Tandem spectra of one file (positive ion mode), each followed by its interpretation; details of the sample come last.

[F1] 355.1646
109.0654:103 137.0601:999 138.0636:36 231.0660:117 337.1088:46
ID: Not annotated. RT = 11.3 min

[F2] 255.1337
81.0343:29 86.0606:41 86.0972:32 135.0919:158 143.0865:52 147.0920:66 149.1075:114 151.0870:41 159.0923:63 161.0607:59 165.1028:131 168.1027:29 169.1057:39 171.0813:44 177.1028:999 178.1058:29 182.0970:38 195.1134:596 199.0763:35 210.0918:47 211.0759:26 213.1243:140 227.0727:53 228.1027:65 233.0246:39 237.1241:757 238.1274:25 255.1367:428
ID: Ion C12H19N2O4+, likely [M+H]+ of C12H18N2O4; structure open. Estimated probability 0.96. RT = 11.3 min.
Peaks:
255.1367: C12H19N2O4+ precursor
237.1241: C12H17N2O3+ (loss of H2O)
213.1243: C10H17N2O3+ (loss of C2H2O)
195.1134: C10H15N2O2+ (loss of C2H4O2)
177.1028: C10H13N2O+ (loss of C2H6O3)
165.1028: C9H13N2O+ (loss of C3H6O3)
161.0607: C10H9O2+ (loss of C2H10N2O2)
159.0923: C10H11N2+ (loss of C2H8O4)
151.0870: C8H11N2O+
149.1075: C9H13N2+
147.0920: C9H11N2+
143.0865: C11H11+
135.0919: C8H11N2+
86.0606: C4H8NO+

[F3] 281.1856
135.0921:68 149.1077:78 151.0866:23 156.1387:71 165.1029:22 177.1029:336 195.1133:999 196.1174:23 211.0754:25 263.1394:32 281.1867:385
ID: The ion is C15H25N2O3+. Estimated probability 0.96. RT = 11.3 min.
Peaks:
281.1867: C15H25N2O3+ precursor
195.1133: C10H15N2O2+ (loss of C5H10O)
177.1029: C10H13N2O+
156.1387: C9H18NO+
149.1077: C9H13N2+
135.0921: C8H11N2+

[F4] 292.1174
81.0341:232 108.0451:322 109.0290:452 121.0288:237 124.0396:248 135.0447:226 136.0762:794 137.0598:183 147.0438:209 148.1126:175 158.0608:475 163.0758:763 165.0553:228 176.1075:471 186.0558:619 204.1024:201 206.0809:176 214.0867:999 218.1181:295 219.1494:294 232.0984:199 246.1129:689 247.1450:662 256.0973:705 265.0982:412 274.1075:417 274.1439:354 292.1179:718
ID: The ion is C15H18NO5+. Estimated probability 0.98. RT = 11.3 min.
Peaks:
292.1179: C15H18NO5+ precursor
274.1075: C15H16NO4+ (loss of H2O)
256.0973: C15H14NO3+ (loss of 2 H2O)
246.1129: C14H16NO3+ (loss of CH2O2)
232.0984: C13H14NO3+ (loss of C2H4O2)
218.1181: C13H16NO2+ (loss of C2H2O3)
214.0867: C13H12NO2+ (loss of C2H6O3)
204.1024: C12H14NO2+ (loss of C3H4O3)
186.0558: C11H8NO2+
176.1075: C11H14NO+
165.0553: C9H9O3+
163.0758: C10H11O2+
158.0608: C10H8NO+
148.1126: C10H14N+
147.0438: C9H7O2+
137.0598: C8H9O2+
136.0762: C8H10NO+
135.0447: C8H7O2+
124.0396: C6H6NO2+
121.0288: C7H5O2+
109.0290: C6H5O2+
108.0451: C6H6NO+
81.0341: C5H5O+

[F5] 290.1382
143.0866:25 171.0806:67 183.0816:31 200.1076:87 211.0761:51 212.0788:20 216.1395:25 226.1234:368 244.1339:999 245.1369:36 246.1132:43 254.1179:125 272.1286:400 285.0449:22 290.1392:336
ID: Ion C16H20NO4+, likely [M+H]+ of C16H19NO4; structure open. Estimated probability 0.74. RT = 11.3 min.
Peaks:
290.1392: C16H20NO4+ precursor
272.1286: C16H18NO3+ (loss of H2O)
254.1179: C16H16NO2+ (loss of 2 H2O)
246.1132: C14H16NO3+ (loss of C2H4O)
244.1339: C15H18NO2+ (loss of CH2O2)
226.1234: C15H16NO+ (loss of CH2O2 + H2O)
211.0761: C14H11O2+ (loss of C2H9NO2)
200.1076: C13H14NO+ (loss of C3H6O3)
171.0806: C12H11O+

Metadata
Source given for the study: cereal vinegar sediment (food)
Mass spectrometer: Q Exactive HF-X
Method: positive mode, HSS T3, Q Exactive HF-X
Extract: 80% methanol
Material: cereal vinegar sediment
Study: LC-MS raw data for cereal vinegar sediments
